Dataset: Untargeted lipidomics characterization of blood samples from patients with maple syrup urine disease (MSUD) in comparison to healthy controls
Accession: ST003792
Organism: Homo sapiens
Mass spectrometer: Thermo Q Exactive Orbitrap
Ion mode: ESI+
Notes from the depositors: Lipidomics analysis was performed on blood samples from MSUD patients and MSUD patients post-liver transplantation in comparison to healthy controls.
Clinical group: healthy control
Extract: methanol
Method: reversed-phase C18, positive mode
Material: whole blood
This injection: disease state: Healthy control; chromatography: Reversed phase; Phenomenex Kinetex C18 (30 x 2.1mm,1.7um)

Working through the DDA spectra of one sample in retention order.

add_spectrum(title=1, prec_mz=132.1021, charge_state="1+", rt_s=5, collision_energy=30, mz=[132.1022, 121.9136, 90.0918, 86.0971, 76.0760, 72.0815, 72.0454], intensity=[9, 3, 7, 100, 3, 8, 4], annotation=["C6H14NO2+ (precursor)", "", "C4H12NO+ loss of C2H2O", "C5H12N+ loss of CH2O2", "", "C4H10N+ loss of C2H4O2", ""])
Assignment: Ion C6H14NO2+, likely [M+H]+ of C6H13NO2; structure open. Class: Carboxylic acids and derivatives. Confidence 0.99.
Candidates for C6H13NO2 [M+H]+, with the chance of each: Leucine, CC(C)CC(N)C(=O)O, p=0.27; Isoleucine, CCC(C)C(N)C(=O)O, p=0.15; something else, p=0.58

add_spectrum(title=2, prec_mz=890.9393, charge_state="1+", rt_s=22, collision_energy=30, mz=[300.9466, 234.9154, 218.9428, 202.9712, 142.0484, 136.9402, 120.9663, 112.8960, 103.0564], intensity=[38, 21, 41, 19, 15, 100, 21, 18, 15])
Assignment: No annotation.

add_spectrum(title=3, prec_mz=132.1018, charge_state="1+", rt_s=28, collision_energy=30, mz=[132.1021, 90.0920, 90.0557, 86.0971, 85.9232, 72.0816, 69.0707], intensity=[3, 1, 10, 100, 1, 3, 3], annotation=["C6H14NO2+ (precursor)", "", "C3H8NO2+ loss of C3H6", "C5H12N+ loss of CH2O2", "", "", ""])
Assignment: Ion C6H14NO2+, likely [M+H]+ of C6H13NO2; structure open. Class: Carboxylic acids and derivatives. Confidence 0.97.
Candidates for C6H13NO2 [M+H]+, with the chance of each: Leucine, CC(C)CC(N)C(=O)O, p=0.26; Isoleucine, CCC(C)C(N)C(=O)O, p=0.15; something else, p=0.59

add_spectrum(title=4, prec_mz=371.3151, charge_state="1+", rt_s=28, collision_energy=30, mz=[159.0282, 147.0652, 138.1438, 129.0548, 120.9663, 111.0444, 101.0602, 71.0863, 57.0708, 55.0553], intensity=[5, 48, 5, 100, 6, 46, 44, 23, 18, 7], annotation=["", "C6H11O4+", "", "C6H9O3+", "", "C6H7O2+", "C5H9O2+", "C5H11+", "C4H9+ from *CCCC", "C4H7+"])
Assignment: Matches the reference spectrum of Di(2-ethylhexyl) adipate. Formula C22H42O4, ion [M+H]+, structure CCCCC(CC)COC(=O)CCCCC(=O)OCC(CC)CCCC. Belongs to Lipids and lipid-like molecules / Fatty Acyls.

add_spectrum(title=5, prec_mz=132.1019, charge_state="1+", rt_s=40, collision_energy=30, mz=[132.1019, 115.1362, 91.0145, 90.0918, 90.0556, 86.0972, 72.0853, 72.0816, 69.0707, 58.0662], intensity=[4, 2, 1, 4, 6, 100, 1, 5, 3, 1], annotation=["C6H14NO2+ (precursor)", "", "", "", "C3H8NO2+ loss of C3H6", "C5H12N+ loss of CH2O2", "", "C4H10N+ loss of C2H4O2", "", ""])
Assignment: Ion C6H14NO2+, likely [M+H]+ of C6H13NO2; structure open. Class: Carboxylic acids and derivatives. Confidence 0.99.
Candidates for C6H13NO2 [M+H]+, with the chance of each: Leucine, CC(C)CC(N)C(=O)O, p=0.27; Isoleucine, CCC(C)C(N)C(=O)O, p=0.15; something else, p=0.58

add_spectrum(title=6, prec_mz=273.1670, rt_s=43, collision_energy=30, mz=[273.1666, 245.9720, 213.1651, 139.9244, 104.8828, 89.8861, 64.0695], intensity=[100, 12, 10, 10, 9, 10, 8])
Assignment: Unassigned.

add_spectrum(title=7, prec_mz=371.3155, charge_state="1+", rt_s=46, collision_energy=30, mz=[207.2518, 147.0653, 129.0548, 111.0938, 111.0445, 110.1360, 101.0603, 85.0292, 83.0498, 71.0864, 59.9604, 57.0709], intensity=[5, 42, 100, 4, 48, 4, 50, 6, 7, 30, 4, 22], annotation=["", "C6H11O4+", "C6H9O3+", "", "C6H7O2+", "", "C5H9O2+", "", "C5H7O+", "C5H11+", "", "C4H9+ from *CCCC"])
Assignment: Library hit: Di(2-ethylhexyl) adipate; C22H42O4; [M+H]+; CCCCC(CC)COC(=O)CCCCC(=O)OCC(CC)CCCC. (Fatty Acyls)

add_spectrum(title=8, prec_mz=132.1020, charge_state="1+", rt_s=49, collision_energy=30, mz=[132.1022, 128.9756, 90.0921, 90.0556, 86.0972, 72.0817, 69.0706, 68.9188], intensity=[4, 2, 7, 3, 100, 5, 2, 1], annotation=["C6H14NO2+ (precursor)", "", "C4H12NO+ loss of C2H2O", "", "C5H12N+ loss of CH2O2", "C4H10N+ loss of C2H4O2", "", ""])
Assignment: Ion C6H14NO2+, likely [M+H]+ of C6H13NO2; structure open. Class: Carboxylic acids and derivatives. Confidence 0.99.
Candidates for C6H13NO2 [M+H]+, with the chance of each: Leucine, CC(C)CC(N)C(=O)O, p=0.27; Isoleucine, CCC(C)C(N)C(=O)O, p=0.15; something else, p=0.58

add_spectrum(title=9, prec_mz=279.1590, charge_state="1+", rt_s=50, collision_energy=30, mz=[214.8014, 149.0237, 123.9730, 101.9937, 101.1290, 88.1245], intensity=[11, 100, 11, 9, 12, 10], annotation=["", "C8H5O3+", "", "", "", ""])
Assignment: Composition C16H23O4+; not identified further. Class: Benzene and substituted derivatives. Confidence 0.93.
Candidates for C16H22O4 [M+H]+, with the chance of each: Diisobutyl phthalate, CC(C)COC(=O)c1ccccc1C(=O)OCC(C)C, p=0.30; Dibutyl phthalate, CCCCOC(=O)c1ccccc1C(=O)OCCCC, p=0.06; Octyl hydrogen phthalate, CCCCCCCCOC(=O)c1ccccc1C(=O)O, p=0.05; something else, p=0.59

add_spectrum(title=10, prec_mz=227.2230, charge_state="1+", rt_s=50, collision_energy=30, mz=[227.2229, 187.8135, 181.0742, 163.0627, 144.0322, 143.1539, 139.1230, 127.1233, 96.0813, 84.0816, 82.0657, 67.0584, 58.0218], intensity=[38, 15, 15, 16, 33, 26, 50, 76, 23, 100, 14, 12, 11], annotation=["C12H27N4+ (precursor)", "", "", "", "", "", "C8H15N2+ loss of C4H12N2", "C7H15N2+", "C6H10N+", "C5H10N+", "C5H8N+", "", ""])
Assignment: Ion C12H27N4+, likely [M+H]+ of C12H26N4; structure open. Confidence 0.95.
Candidates for C12H26N4 [M+H]+, with the chance of each: 1,5,9,13-tetrazacyclohexadec-13-ene, C1=NCCCNCCCNCCCNCC1, p=0.28; 2-[4-(1,3-diazinan-2-yl)butyl]-1,3-diazinane, C1CNC(CCCCC2NCCCN2)NC1, p=0.06; 1,4,8,11-tetrazabicyclo[6.6.2]hexadecane, C1CNCCN2CCCNCCN(C1)CC2, p=0.05; 1-[4-(1,3-diazinan-2-yl)butyl]-1,3-diazinane, C1CNC(CCCCN2CCCNC2)NC1, p=0.03; something else, p=0.58

add_spectrum(title=11, prec_mz=153.1386, charge_state="1+", rt_s=53, collision_energy=30, mz=[153.1387, 139.0316, 124.0995, 111.0807, 104.1188, 97.0763, 83.0610], intensity=[100, 1, 3, 2, 1, 2, 2], annotation=["C9H17N2+ (precursor)", "", "", "", "", "C5H9N2+ loss of C4H8", "C4H7N2+ loss of C5H10"])
Assignment: Composition C9H17N2+; not identified further. Confidence 0.99.

add_spectrum(title=12, prec_mz=468.3084, charge_state="1+", rt_s=54, collision_energy=30, mz=[349.3434, 342.0739, 340.1450, 184.0733, 174.9988, 151.1794, 103.0533, 72.9874], intensity=[5, 6, 6, 100, 6, 6, 5, 6], annotation=["", "", "", "C5H15NO4P+", "", "", "", ""])
Assignment: Composition C22H47NO7P+; not identified further. Class: Glycerophospholipids. Confidence 0.93.

add_spectrum(title=13, prec_mz=371.3155, charge_state="1+", rt_s=55, collision_energy=30, mz=[268.2626, 261.9976, 213.8628, 147.0653, 129.0548, 111.0445, 101.0602, 83.0497, 71.0864, 57.0708, 55.0552], intensity=[9, 4, 4, 50, 100, 44, 37, 6, 28, 14, 6], annotation=["", "", "", "C6H11O4+", "C6H9O3+", "C6H7O2+", "C5H9O2+", "C5H7O+", "C5H11+", "C4H9+ from *CCCC", "C4H7+"])
Assignment: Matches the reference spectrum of Di(2-ethylhexyl) adipate. Formula C22H42O4, ion [M+H]+, structure CCCCC(CC)COC(=O)CCCCC(=O)OCC(CC)CCCC. Class: Lipids and lipid-like molecules / Fatty Acyls.

add_spectrum(title=14, prec_mz=133.0972, charge_state="1+", rt_s=57, collision_energy=30, mz=[116.0710, 115.0868, 87.1004, 86.0971, 72.0816, 70.0661], intensity=[76, 14, 19, 8, 14, 100], annotation=["C5H10NO2+ loss of NH3", "C5H11N2O+ loss of H2O", "", "", "C4H10N+ loss of CH3NO2", "C4H8N+ loss of CH5NO2"])
Assignment: Ion C5H13N2O2+, likely [M+H]+ of C5H12N2O2; structure open. Class: Carboxylic acids and derivatives. Confidence 0.85.
Candidates, with the chance of each: Ornithine, NCCCC(N)C(=O)O as [M+H]+, p=0.30; Proline, O=C(O)C1CCCN1 as [M+NH4]+, p=0.09; 2-(1-aminoethylamino)propanoic acid, CC(N)NC(C)C(=O)O as [M+H]+, p=0.04; something else, p=0.57

add_spectrum(title=15, prec_mz=132.1020, charge_state="1+", rt_s=58, collision_energy=30, mz=[132.1019, 90.0922, 86.0972, 72.0816, 69.0708], intensity=[4, 8, 100, 6, 4], annotation=["C6H14NO2+ (precursor)", "C4H12NO+ loss of C2H2O", "C5H12N+ loss of CH2O2", "C4H10N+ loss of C2H4O2", "C5H9+ loss of CH5NO2"])
Assignment: Ion C6H14NO2+, likely [M+H]+ of C6H13NO2; structure open. Class: Carboxylic acids and derivatives. Confidence 0.99.
Candidates for C6H13NO2 [M+H]+, with the chance of each: Leucine, CC(C)CC(N)C(=O)O, p=0.27; Isoleucine, CCC(C)C(N)C(=O)O, p=0.15; something else, p=0.58

add_spectrum(title=16, prec_mz=388.3419, charge_state="1+", rt_s=60, collision_energy=30, mz=[207.2071, 181.8210, 147.0651, 129.0548, 111.0443, 101.0598, 71.0862, 62.8895], intensity=[18, 23, 68, 100, 54, 37, 21, 19], annotation=["", "", "C6H11O4+", "C6H9O3+", "C6H7O2+", "C5H9O2+", "C5H11+", ""])
Assignment: [M+NH4]+ of C22H42O4: Di(2-ethylhexyl) adipate, CCCCC(CC)COC(=O)CCCCC(=O)OCC(CC)CCCC. Class: Fatty Acyls. Confidence 0.90.
Candidates for C22H42O4 [M+NH4]+, with the chance of each: Di(2-ethylhexyl) adipate, CCCCC(CC)COC(=O)CCCCC(=O)OCC(CC)CCCC, p=0.90; something else, p=0.10

add_spectrum(title=17, prec_mz=313.1431, charge_state="1+", rt_s=61, collision_energy=30, mz=[154.1004, 149.0222, 91.0548, 59.0290], intensity=[31, 44, 100, 22], annotation=["", "", "C7H7+", ""])
Assignment: Benzyl butyl phthalate, CCCCOC(=O)c1ccccc1C(=O)OCc1ccccc1 or a close isomer (C19H20O4, [M+H]+). Class: Benzene and substituted derivatives. Confidence 0.90.
Candidates for C19H20O4 [M+H]+, with the chance of each: Benzyl butyl phthalate, CCCCOC(=O)c1ccccc1C(=O)OCc1ccccc1, p=0.90; something else, p=0.10

add_spectrum(title=18, prec_mz=153.1386, charge_state="1+", rt_s=63, collision_energy=30, mz=[153.1387, 124.0998, 123.0931, 111.0809, 62.0303], intensity=[100, 3, 1, 1, 1], annotation=["C9H17N2+ (precursor)", "", "C7H11N2+ loss of C2H6", "", ""])
Assignment: Composition C9H17N2+; not identified further. Confidence 0.92.
